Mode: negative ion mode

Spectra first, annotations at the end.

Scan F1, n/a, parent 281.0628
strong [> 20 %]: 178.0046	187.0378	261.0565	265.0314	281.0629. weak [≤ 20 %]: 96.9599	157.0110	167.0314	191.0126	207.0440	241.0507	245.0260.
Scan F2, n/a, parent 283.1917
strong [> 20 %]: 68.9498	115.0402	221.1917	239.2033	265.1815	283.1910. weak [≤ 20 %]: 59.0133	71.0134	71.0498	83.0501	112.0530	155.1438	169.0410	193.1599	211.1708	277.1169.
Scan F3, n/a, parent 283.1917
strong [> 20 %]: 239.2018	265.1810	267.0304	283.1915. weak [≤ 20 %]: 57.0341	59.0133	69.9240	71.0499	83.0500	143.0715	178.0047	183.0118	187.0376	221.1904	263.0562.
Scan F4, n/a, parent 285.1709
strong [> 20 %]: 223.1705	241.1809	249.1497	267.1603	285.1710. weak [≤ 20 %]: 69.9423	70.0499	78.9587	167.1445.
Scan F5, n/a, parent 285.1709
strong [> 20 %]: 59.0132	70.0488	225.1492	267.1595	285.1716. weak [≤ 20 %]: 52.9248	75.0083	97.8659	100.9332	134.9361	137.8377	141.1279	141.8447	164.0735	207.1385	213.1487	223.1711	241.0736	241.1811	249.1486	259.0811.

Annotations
F1 (281.0628): Not annotated.
F2 (283.1917): Ion C16H27O4-, likely [M-H]- of C16H28O4; structure open.
Peak assignments: m/z 283.1910 C16H27O4- (precursor) | m/z 265.1815 C16H25O3- loss of H2O | m/z 221.1917 C15H25O- loss of CH2O3 | m/z 211.1708 C13H23O2- loss of C3H4O2 | m/z 193.1599 C13H21O- loss of C3H6O3 | m/z 155.1438 C10H19O- loss of C6H8O3 | m/z 115.0402 C5H7O3- loss of C11H20O | m/z 83.0501 C5H7O- | m/z 71.0498 C4H7O- | m/z 71.0134 C3H3O2- | m/z 59.0133 C2H3O2-
F3 (283.1917): Ion C16H27O4-, likely [M-H]- of C16H28O4; structure open.
Peak assignments: m/z 283.1915 C16H27O4- (precursor) | m/z 265.1810 C16H25O3- loss of H2O | m/z 239.2018 C15H27O2- loss of CO2 | m/z 221.1904 C15H25O- loss of CH2O3 | m/z 143.0715 C7H11O3- loss of C9H16O | m/z 83.0500 C5H7O- | m/z 71.0499 C4H7O- | m/z 59.0133 C2H3O2- | m/z 57.0341 C3H5O-
F4 (285.1709): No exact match. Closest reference: 4-Oxododecanedioic acid, O=C(O)CCCCCCCC(=O)CCC(=O)O ([M-H]- 243.1238), shifted by +42.0470 (+C3H6). 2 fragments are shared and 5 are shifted. Likely C15H26O5, observed as [M-H]-. Likely change: C3H6 more (longer chain). The scaffold is a hypothesis.
Peak assignments: m/z 285.1710 C15H25O5- (precursor) | m/z 267.1603 C15H23O4- loss of H2O | m/z 249.1497 C15H21O3- loss of 2 H2O | m/z 241.1809 C14H25O3- loss of CO2 | m/z 223.1705 C14H23O2- loss of CH2O3 | m/z 167.1445 C11H19O- loss of C4H6O4
F5 (285.1709): Composition C15H25O5-; not identified further. Confidence 0.97.
Peak assignments: m/z 285.1716 C15H25O5- (precursor) | m/z 267.1595 C15H23O4- loss of H2O | m/z 249.1486 C15H21O3- loss of 2 H2O | m/z 241.1811 C14H25O3- loss of CO2 | m/z 225.1492 C13H21O3- loss of C2H4O2 | m/z 223.1711 C14H23O2- loss of CH2O3 | m/z 213.1487 C12H21O3- loss of C3H4O2 | m/z 207.1385 C13H19O2- loss of C2H6O3 | m/z 141.1279 C9H17O- loss of C6H8O4 | m/z 75.0083 C2H3O3- | m/z 59.0132 C2H3O2-
